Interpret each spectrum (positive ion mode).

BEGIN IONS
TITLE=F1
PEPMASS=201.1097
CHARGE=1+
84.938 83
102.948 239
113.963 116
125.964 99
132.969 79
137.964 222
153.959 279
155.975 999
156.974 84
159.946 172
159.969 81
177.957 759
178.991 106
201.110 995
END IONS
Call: Unassigned. tR 72 s.

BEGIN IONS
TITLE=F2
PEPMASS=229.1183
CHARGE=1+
58.066 88 C3H8N+ (loss of C7H9NO4)
84.045 183 C4H6NO+ (loss of C6H11NO3)
86.096 125 C5H12N+ (loss of C5H5NO4)
100.076 86 C5H10NO+ (loss of C5H7NO3)
113.964 109
116.071 185 C5H10NO2+ (loss of C5H7NO2)
124.076 33
130.050 222 C5H8NO3+ (loss of C5H9NO)
131.974 67
142.087 67 C7H12NO2+ (loss of C3H5NO2)
170.081 999 C8H12NO3+ (loss of C2H5NO)
184.097 32
229.118 76 C10H17N2O4+ precursor
END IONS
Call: Composition C10H17N2O4+; not identified further. Class: Carboxylic acids and derivatives. Confidence 0.94. tR 72 s.

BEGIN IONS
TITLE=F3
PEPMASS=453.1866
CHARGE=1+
53.903 54
86.096 138 C5H12N+
107.049 67 C7H7O+
136.076 658 C8H10NO+
171.113 85 C8H15N2O2+
223.020 67 C5H7N2O8+
249.160 151 C14H21N2O2+
277.155 999 C15H21N2O3+ (loss of C6H8O6)
END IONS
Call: Ion C21H29N2O9+, likely [M+H]+ of C21H28N2O9; structure open. Confidence 0.97. tR 79 s.
Candidates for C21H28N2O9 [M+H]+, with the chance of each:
  16% CC(C)CC1NC(=O)C(Cc2ccc(OC3OC(C(=O)O)C(O)C(O)C3O)cc2)NC1=O (in silico)
  5% CCC(C)C1NC(=O)C(Cc2ccc(OC3OC(C(=O)O)C(O)C(O)C3O)cc2)NC1=O (in silico)
  79% other

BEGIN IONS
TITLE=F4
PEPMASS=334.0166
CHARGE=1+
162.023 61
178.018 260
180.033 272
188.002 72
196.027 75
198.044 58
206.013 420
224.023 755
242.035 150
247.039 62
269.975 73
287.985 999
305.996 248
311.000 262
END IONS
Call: Unknown. tR 80 s.

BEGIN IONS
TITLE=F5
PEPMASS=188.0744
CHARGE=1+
58.995 137 C2H3S+ (loss of C6H11NO2)
74.024 659 C2H4NO2+ (loss of C6H10S)
84.081 917 C5H10N+ (loss of C3H4O2S)
86.990 196 C3H3OS+ (loss of C5H11NO)
97.101 134 C7H13+ (loss of CHNO2S)
99.081 201 C6H11O+ (loss of C2H3NOS)
105.000 177 C3H5O2S+ (loss of C5H9N)
115.112 227
118.065 176 C8H8N+ (loss of H6O2S)
142.069 575 C7H12NS+ (loss of CH2O2)
142.123 206
144.081 127
146.060 617
188.074 999 C8H14NO2S+ precursor
END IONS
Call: Composition C8H14NO2S+; not identified further. Confidence 0.99. tR 103 s.
Candidates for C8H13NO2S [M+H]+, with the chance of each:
  17% CC(C)CC1=NC(C(=O)O)CS1
  16% CCCCC1=NC(C(=O)O)CS1 (in silico)
  10% 2-butan-2-yl-4,5-dihydro-1,3-thiazole-4-carboxylic acid, CCC(C)C1=NC(C(=O)O)CS1
  4% 2-tert-butyl-4,5-dihydro-1,3-thiazole-4-carboxylic acid, CC(C)(C)C1=NC(C(=O)O)CS1
  53% other

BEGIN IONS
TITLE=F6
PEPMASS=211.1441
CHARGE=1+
70.065 73 C4H8N+ (loss of C7H11NO2)
82.065 418 C5H8N+ (loss of C6H11NO2)
84.081 999 C5H10N+ (loss of C6H9NO2)
94.065 34
96.081 90 C6H10N+ (loss of C5H9NO2)
113.964 58
130.086 387 C6H12NO2+ (loss of C5H7N)
148.112 966 C10H14N+ (loss of CH5NO2)
149.115 63
166.123 241 C10H16NO+ (loss of CH3NO)
171.099 91
188.924 40
193.930 78
211.144 989 C11H19N2O2+ precursor
END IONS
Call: Composition C11H19N2O2+; not identified further. Confidence 1.00. tR 113 s.

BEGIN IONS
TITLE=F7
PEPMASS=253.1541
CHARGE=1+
70.065 314 C4H8N+ (loss of C9H13NO3)
80.050 209 C5H6N+ (loss of C8H15NO3)
89.060 266
116.071 361 C5H10NO2+ (loss of C8H11NO)
134.096 519 C9H12N+ (loss of C4H9NO3)
138.091 148 C8H12NO+ (loss of C5H9NO2)
149.107 114 C9H13N2+ (loss of C4H8O3)
151.123 721 C9H15N2+ (loss of C4H6O3)
178.086 999 C10H12NO2+ (loss of C3H9NO)
190.123 141 C12H16NO+ (loss of CH5NO2)
195.112 140
231.015 116
235.144 311 C13H19N2O2+ (loss of H2O)
253.155 534 C13H21N2O3+ precursor
END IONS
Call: Ion formula probably C13H21N2O3+. Confidence 0.75. tR 117 s.

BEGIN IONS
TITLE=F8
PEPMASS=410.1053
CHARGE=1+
61.011 169 C2H5S+
84.045 38
88.022 634 C3H6NS+
124.922 36
130.050 999 C5H8NO3+
136.025 69
158.949 39
172.060 267 C7H10NO4+
174.022 47 C6H8NO3S+
191.049 410
234.123 42 C12H16N3O2+ (loss of C2H8O5S2)
259.074 78 C10H15N2O4S+ (loss of C4H9NO3S)
307.077 163 C11H19N2O4S2+ (loss of C3H5NO3)
END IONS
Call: Ion C14H24N3O7S2+, likely [M+H]+ of C14H23N3O7S2; structure open. Confidence 0.99. tR 120 s.
Candidates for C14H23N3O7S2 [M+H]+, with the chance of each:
  21% CSCSCC(NC(=O)CCC(NC(C)=O)C(=O)O)C(=O)NCC(=O)O (in silico)
  8% CSCSCC(NC(=O)C(CCC(=O)O)NC(C)=O)C(=O)NCC(=O)O
  71% other

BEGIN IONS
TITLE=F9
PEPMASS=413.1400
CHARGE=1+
74.061 88 C3H8NO+
84.045 75
120.066 218 C4H10NO3+ (piece *NC(C(=O)O)C(C)O)
133.865 57
136.062 999 C5H6N5+ protonated adenine
149.056 58
162.041 905 C6H4N5O+
202.781 52
281.099 857 C10H13N6O4+ (piece *n1cnc2c(NC(=O)NC(C(=O)O)C(C)O)ncnc21)
END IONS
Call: N6-Threonylcarbamoyladenosine, C15H20N6O8, [M+H]+, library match (level 2). SMILES CC(O)C(NC(=O)Nc1ncnc2c1ncn2C1OC(CO)C(O)C1O)C(=O)O. tR 122 s.

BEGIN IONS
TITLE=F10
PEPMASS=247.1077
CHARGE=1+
85.029 39
160.076 48 C10H10NO+ (loss of C3H5NO2)
170.060 166 C11H8NO+ (loss of C2H7NO2)
182.955 42
184.075 105 C12H10NO+ (loss of CH5NO2)
190.032 54
191.040 46
206.049 49
206.973 32
212.070 999 C13H10NO2+ (loss of H2O + NH3)
213.076 39
224.927 110
230.081 948 C13H12NO3+ (loss of NH3)
247.108 291 C13H15N2O3+ precursor
END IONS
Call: Composition C13H15N2O3+; not identified further. Confidence 1.00. tR 129 s.

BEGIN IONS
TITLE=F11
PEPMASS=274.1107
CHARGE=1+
67.055 303 C5H7+
91.054 620 C7H7+ (loss of C5H13NO4S)
105.070 868 C8H9+ (loss of C4H11NO4S)
119.049 371 C8H7O+ (loss of C4H13NO3S)
133.065 588 C9H9O+ (loss of C3H11NO3S)
135.080 179 C9H11O+ (loss of C3H9NO3S)
137.060 389 C8H9O2+ (loss of C4H11NO2S)
151.075 999 C9H11O2+ (loss of C3H9NO2S)
161.060 347 C10H9O2+ (loss of C2H11NO2S)
179.070 739 C10H11O3+ (loss of C2H9NOS)
197.081 586 C10H13O4+ (loss of C2H7NS)
198.092 271
232.928 151
257.084 434 C12H17O4S+ (loss of NH3)
END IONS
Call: Ion formula probably C12H20NO4S+. Confidence 0.80. tR 139 s.

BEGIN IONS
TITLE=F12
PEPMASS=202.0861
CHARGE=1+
132.081 218 C9H10N+ (loss of C3H2O2)
143.073 56
156.081 37
156.975 39
157.089 84
158.096 325 C11H12N+ (loss of CO2)
160.076 999 C10H10NO+ (loss of C2H2O)
161.079 36
184.075 132 C12H10NO+ (loss of H2O)
202.086 857 C12H12NO2+ precursor
END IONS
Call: Composition C12H12NO2+; not identified further. Confidence 0.99. tR 141 s.

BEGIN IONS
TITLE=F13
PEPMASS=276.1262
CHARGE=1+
91.054 63 C7H7+ (loss of C5H15NO4S)
93.070 311 C7H9+ (loss of C5H13NO4S)
113.963 250
117.070 171 C9H9+ (loss of C3H13NO4S)
121.065 259 C8H9O+ (loss of C4H13NO3S)
135.080 999 C9H11O+ (loss of C3H11NO3S)
153.091 256 C9H13O2+ (loss of C3H9NO2S)
163.075 949 C10H11O2+ (loss of C2H11NO2S)
181.086 919 C10H13O3+ (loss of C2H9NOS)
182.089 57
193.930 144
199.096 437 C10H15O4+ (loss of C2H7NS)
259.100 534 C12H19O4S+ (loss of NH3)
276.125 156 C12H22NO4S+ precursor
END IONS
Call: Ion C12H22NO4S+, likely [M+NH4]+ of C12H18O4S; structure open. Confidence 0.92. tR 150 s.

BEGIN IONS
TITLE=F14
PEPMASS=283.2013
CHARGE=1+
84.081 300 C5H10N+ (loss of C10H17NO3)
86.060 65 C4H8NO+ (loss of C11H19NO2)
89.060 170
95.085 89 C7H11+ (loss of C8H16N2O3)
98.060 999 C5H8NO+ (loss of C10H19NO2)
124.076 302 C7H10NO+ (loss of C8H17NO2)
172.112 64 C12H14N+ (loss of C3H13NO3)
180.138 724 C11H18NO+ (loss of C4H9NO2)
202.122 325 C13H16NO+ (loss of C2H11NO2)
219.149 63 C13H19N2O+ (loss of C2H8O2)
220.132 321
247.241 59
265.155 89
265.191 309 C15H25N2O2+ (loss of H2O)
END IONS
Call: Composition C15H27N2O3+; not identified further. Confidence 0.93. tR 151 s.

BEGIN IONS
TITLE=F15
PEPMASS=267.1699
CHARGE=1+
70.065 233 C4H8N+ (loss of C10H15NO3)
84.081 178 C5H10N+ (loss of C9H13NO3)
94.065 166 C6H8N+ (loss of C8H15NO3)
116.070 226 C5H10NO2+ (loss of C9H13NO)
117.055 52 C5H9O3+ (loss of C9H14N2)
134.096 74 C9H12N+ (loss of C5H11NO3)
148.112 999 C10H14N+ (loss of C4H9NO3)
165.139 178 C10H17N2+ (loss of C4H6O3)
192.102 54 C11H14NO2+ (loss of C3H9NO)
204.138 64 C13H18NO+ (loss of CH5NO2)
209.129 328 C11H17N2O2+ (loss of C3H6O)
244.086 213
249.161 185 C14H21N2O2+ (loss of H2O)
267.170 433 C14H23N2O3+ precursor
END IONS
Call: Ion formula probably C14H23N2O3+. Confidence 0.70. tR 153 s.

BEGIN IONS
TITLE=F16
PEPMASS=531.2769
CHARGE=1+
70.029 157 C3H4NO+
86.097 587 C5H12N+
87.055 573 C3H7N2O+
127.050 372 C5H7N2O2+
145.061 218 C5H9N2O3+
172.072 185 C6H10N3O3+
173.056 287 C6H9N2O4+
183.113 183 C9H15N2O2+
200.140 151 C9H18N3O2+
224.066 130 C9H10N3O4+
259.103 178
287.098 999 C10H15N4O6+
372.188 300 C15H26N5O6+ (loss of C7H13NO3)
400.182 283 C16H26N5O7+ (loss of C6H13NO2)
END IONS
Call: Ion C22H39N6O9+, likely [M+H]+ of C22H38N6O9; structure open. Confidence 0.99. tR 167 s.

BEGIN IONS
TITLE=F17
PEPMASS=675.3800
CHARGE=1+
69.034 92 C4H5O+
83.049 45 C5H7O+
87.044 306 C4H7O2+
89.060 999 C4H9O2+
99.044 234 C5H7O2+
111.044 118 C6H7O2+
125.060 40
131.070 43 C6H11O3+
133.086 479 C6H13O3+
155.070 156 C8H11O3+
173.080 75 C8H13O4+
177.112 48 C8H17O4+
END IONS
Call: Ion formula probably C30H59O16+. Confidence 0.72. tR 186 s.

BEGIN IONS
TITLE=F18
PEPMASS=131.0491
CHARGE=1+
72.937 104
77.999 68
87.004 300
88.004 47
90.948 43
103.054 999 C8H7+ (loss of CO)
104.058 49
113.964 151
131.049 393 C9H7O+ precursor
END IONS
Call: Composition C9H7O+; not identified further. Confidence 0.92. tR 186 s.
Candidates, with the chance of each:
  22% Cinnamic acid, O=C(O)C=Cc1ccccc1 as [M+H-H2O]+
  4% Indenone, O=C1C=Cc2ccccc21 as [M+H]+
  74% other

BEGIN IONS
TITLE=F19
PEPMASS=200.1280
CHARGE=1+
72.081 70 C4H10N+ (loss of C6H8O3)
74.097 53 C4H12N+ (loss of C6H6O3)
95.086 58 C7H11+ (loss of C3H7NO3)
96.081 140 C6H10N+ (loss of C4H8O3)
112.112 330 C7H14N+ (loss of C3H4O3)
128.951 110
136.112 57 C9H14N+ (loss of CH2O2 + H2O)
146.961 58
154.123 999 C9H16NO+ (loss of CH2O2)
155.126 41
155.975 48
158.118 241 C8H16NO2+ (loss of C2H2O)
177.957 37
200.128 483 C10H18NO3+ precursor
END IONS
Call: Ion C10H18NO3+, likely [M+H]+ of C10H17NO3; structure open. Confidence 0.95. tR 202 s.

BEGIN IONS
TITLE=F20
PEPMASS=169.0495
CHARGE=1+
55.018 95 C3H3O+ (loss of C5H6O3)
67.055 99 C5H7+ (loss of C3H2O4)
71.049 130 C4H7O+ (loss of C4H2O3)
79.054 41 C6H7+ (loss of C2H2O4)
95.049 999 C6H7O+ (loss of C2H2O3)
96.052 35
97.065 136 C6H9O+ (loss of C2O3)
113.060 208 C6H9O2+ (loss of C2O2)
128.951 113
141.055 366 C7H9O3+ (loss of CO)
146.961 62
169.050 31 C8H9O4+ precursor
END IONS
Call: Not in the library, but it fragments like patulin (O=C1C=C2C(=CCOC2O)O1) offset by +14.0157 = +CH2. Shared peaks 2, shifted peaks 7. Likely C8H8O4, observed as [M+H]+. The formula is firmer than the structure. tR 223 s.

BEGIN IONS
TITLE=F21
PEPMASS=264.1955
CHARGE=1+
87.044 9 C4H7O2+ (loss of C12H19N)
93.070 14 C7H9+ (loss of C9H17NO2)
95.085 13 C7H11+ (loss of C9H15NO2)
107.085 14 C8H11+ (loss of C8H15NO2)
204.138 19 C13H18NO+ (loss of C3H8O)
204.175 15 C14H22N+ (loss of C2H4O2)
223.114 67
231.004 9
232.133 50
232.169 119 C15H22NO+ (loss of CH4O)
246.149 17
246.185 18 C16H24NO+ (loss of H2O)
246.221 10
264.195 999 C16H26NO2+ precursor
END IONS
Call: Composition C16H26NO2+; not identified further. Confidence 0.96. tR 240 s.

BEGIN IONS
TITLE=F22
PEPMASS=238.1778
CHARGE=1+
69.070 60 C5H9+ (loss of C7H16NNaO2)
81.070 136 C6H9+ (loss of C6H16NNaO2)
85.065 51 C5H9O+ (loss of C7H16NNaO)
89.060 68
93.070 56 C7H9+ (loss of C5H16NNaO2)
95.086 119 C7H11+ (loss of C5H14NNaO2)
107.086 69 C8H11+ (loss of C4H14NNaO2)
111.080 44 C7H11O+ (loss of C5H14NNaO)
121.101 114 C9H13+ (loss of C3H12NNaO2)
123.080 71 C8H11O+ (loss of C4H14NNaO)
137.096 60 C9H13O+ (loss of C3H12NNaO)
179.143 45 C12H19O+ (loss of H6NNaO)
215.010 67
238.178 999 C12H25NNaO2+ precursor
END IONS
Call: Composition C12H25NNaO2+; not identified further. Another ion of the same compound would help confirm this. Confidence 0.93. tR 241 s.

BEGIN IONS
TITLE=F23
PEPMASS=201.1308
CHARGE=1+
57.070 47 C4H9+ (loss of C7H12OS)
60.045 22
69.070 68 C5H9+ (loss of C6H12OS)
76.040 34
77.006 129 C2H5OS+ (loss of C9H16)
81.070 69 C6H9+ (loss of C5H12OS)
83.086 46 C6H11+ (loss of C5H10OS)
95.086 211 C7H11+ (loss of C4H10OS)
109.101 59 C8H13+ (loss of C3H8OS)
125.132 49 C9H17+ (loss of C2H4OS)
151.148 83 C11H19+ (loss of H2OS)
155.975 53
177.956 51
201.131 999 C11H21OS+ precursor
END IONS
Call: Composition C11H21OS+; not identified further. Confidence 0.99. tR 242 s.

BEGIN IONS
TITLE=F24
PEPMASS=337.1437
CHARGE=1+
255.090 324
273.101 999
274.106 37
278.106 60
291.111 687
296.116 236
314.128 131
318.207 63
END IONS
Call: No confident match or formula. tR 249 s.

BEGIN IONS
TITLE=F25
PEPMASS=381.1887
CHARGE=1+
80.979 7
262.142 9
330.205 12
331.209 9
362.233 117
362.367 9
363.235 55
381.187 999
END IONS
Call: Not annotated. tR 250 s.

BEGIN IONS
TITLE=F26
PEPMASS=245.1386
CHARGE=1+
69.070 138 C5H9+ (loss of C7H12O5)
79.054 215 C6H7+ (loss of C6H14O5)
81.070 201 C6H9+ (loss of C6H12O5)
93.070 219 C7H9+ (loss of C5H12O5)
95.086 134 C7H11+ (loss of C5H10O5)
107.085 150 C8H11+ (loss of C4H10O5)
111.117 182 C8H15+ (loss of C4H6O5)
121.101 999 C9H13+ (loss of C3H8O5)
135.117 312 C10H15+ (loss of C2H6O5)
139.112 633 C9H15O+ (loss of C3H6O4)
145.101 200 C11H13+ (loss of CH8O5)
163.112 493 C11H15O+ (loss of CH6O4)
227.128 303 C12H19O4+ (loss of H2O)
245.138 932 C12H21O5+ precursor
END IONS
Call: Composition C12H21O5+; not identified further. Confidence 1.00. tR 252 s.

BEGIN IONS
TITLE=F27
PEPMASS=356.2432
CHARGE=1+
57.034 43 C3H5O+
60.081 187 C3H10N+
67.055 62 C5H7+
69.070 66 C5H9+
79.054 70 C6H7+
81.070 138 C6H9+
85.029 256 C4H5O2+
93.070 185 C7H9+
97.065 42 C6H9O+
107.085 103 C8H11+
109.101 46 C8H13+
135.117 374 C10H15+
153.127 236 C10H17O+
356.244 999 C19H34NO5+ precursor
END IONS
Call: [M+H]+ of CAR 12:2;O, C19H33NO5 (rule-based lipid annotation). tR 253 s.

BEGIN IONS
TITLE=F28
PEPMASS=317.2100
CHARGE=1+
71.086 615 C5H11+
99.080 470 C6H11O+
117.070 174 C9H9+
129.070 166 C10H9+ (loss of C10H20O3)
131.086 185 C10H11+ (loss of C10H18O3)
143.085 367 C11H11+ (loss of C9H18O3)
157.101 206 C12H13+ (loss of C8H16O3)
169.101 167 C13H13+ (loss of C7H16O3)
183.117 209 C14H15+ (loss of C6H14O3)
185.096 370 C13H13O+ (loss of C7H16O2)
201.127 376 C14H17O+ (loss of C6H12O2)
203.106 606 C13H15O2+ (loss of C7H14O)
299.200 460 C20H27O2+ (loss of H2O)
317.211 999 C20H29O3+ precursor
END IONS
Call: Composition C20H29O3+; not identified further. May be an in-source fragment. Confidence 1.00. tR 255 s.

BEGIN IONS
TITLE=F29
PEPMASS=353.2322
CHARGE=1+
71.086 999 C5H11+
81.070 311 C6H9+
99.080 970 C6H11O+
105.070 358 C8H9+
139.112 221 C9H15O+
157.101 207 C12H13+ (loss of C8H20O5)
183.117 261 C14H15+ (loss of C6H18O5)
185.096 344 C13H13O+ (loss of C7H20O4)
201.127 379
203.107 389
281.189 214 C20H25O+ (loss of H8O4)
299.200 249 C20H27O2+ (loss of 3 H2O)
317.211 292 C20H29O3+ (loss of 2 H2O)
353.227 406
END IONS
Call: Composition C20H33O5+; not identified further. Confidence 1.00. tR 255 s.

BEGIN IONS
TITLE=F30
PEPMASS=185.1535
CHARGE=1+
67.055 636 C5H7+ (loss of C6H14O2)
69.070 157 C5H9+ (loss of C6H12O2)
71.049 292 C4H7O+ (loss of C7H14O)
81.070 275 C6H9+ (loss of C5H12O2)
83.086 144 C6H11+ (loss of C5H10O2)
84.960 232
85.065 271 C5H9O+ (loss of C6H12O)
93.070 340 C7H9+ (loss of C4H12O2)
107.086 346 C8H11+ (loss of C3H10O2)
109.101 999 C8H13+ (loss of C3H8O2)
121.101 169 C9H13+ (loss of C2H8O2)
123.117 98 C9H15+ (loss of C2H6O2)
149.133 379 C11H17+ (loss of 2 H2O)
185.154 507 C11H21O2+ precursor
END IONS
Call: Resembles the [M+H-H2O]+ spectrum of 3-hydroxy-4-decenoic acid (CCCCCC=CC(O)CC(=O)O, m/z 169.1223); the precursor differs by +CH4. 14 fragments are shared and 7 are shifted. Ion formula C11H21O2+. The link is tentative. tR 261 s.

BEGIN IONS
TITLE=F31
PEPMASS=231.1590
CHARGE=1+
67.055 168 C5H7+ (loss of C7H16O4)
69.070 319 C5H9+ (loss of C7H14O4)
81.070 351 C6H9+ (loss of C6H14O4)
83.086 470 C6H11+ (loss of C6H12O4)
93.070 299 C7H9+ (loss of C5H14O4)
95.086 206 C7H11+ (loss of C5H12O4)
97.065 170 C6H9O+ (loss of C6H14O3)
107.086 255 C8H11+ (loss of C4H12O4)
111.080 161 C7H11O+ (loss of C5H12O3)
121.101 165 C9H13+ (loss of C3H10O4)
149.133 999 C11H17+ (loss of CH6O4)
159.117 163 C12H15+ (loss of H8O4)
167.143 420 C11H19O+ (loss of CH2O2 + H2O)
231.158 442 C12H23O4+ precursor
END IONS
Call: Ion C12H23O4+, likely [M+H]+ of C12H22O4; structure open. Confidence 0.97. tR 272 s.
Candidates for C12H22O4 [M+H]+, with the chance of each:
  39% Dodecanedioic acid, O=C(O)CCCCCCCCCCC(=O)O
  61% other

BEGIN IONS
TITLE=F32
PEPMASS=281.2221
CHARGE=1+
57.070 49 C4H9+
68.050 87 C4H6N+
70.065 999 C4H8N+
81.070 36
95.085 36
116.071 569 C5H10NO2+ (loss of C11H19N)
166.159 997 C11H20N+ (loss of C5H9NO2)
167.163 30
218.190 246 C15H24N+ (loss of CH5NO2)
239.146 79
246.185 93 C16H24NO+ (loss of H2O + NH3)
263.211 31
281.222 602 C16H29N2O2+ precursor
END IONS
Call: Ion formula probably C16H29N2O2+. Confidence 0.68. tR 277 s.

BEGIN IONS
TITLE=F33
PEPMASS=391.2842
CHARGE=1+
81.070 161 C6H9+
105.070 204 C8H9+
131.086 90 C10H11+
133.101 193 C10H13+
145.100 81 C11H13+
149.023 79 C8H5O3+
159.117 431 C12H15+
199.148 176 C15H19+ (loss of C9H20O4)
271.121 389
337.252 162 C24H33O+ (loss of 3 H2O)
355.263 999 C24H35O2+ (loss of 2 H2O)
356.269 84
373.275 435 C24H37O3+ (loss of H2O)
374.270 166
END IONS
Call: Composition C24H39O4+; not identified further. Confidence 1.00. tR 281 s.

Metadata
Organism: Mus musculus
Acquired on: Q Exactive
Material: serum
Extract: methanol-water (4:1)
Treatment: sleep deprivation
Strain: C57BL/6N
Method: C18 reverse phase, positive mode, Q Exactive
Dataset: ONR Primary - plasma
Keywords: sleep, GNPS, plasma, metabolomics
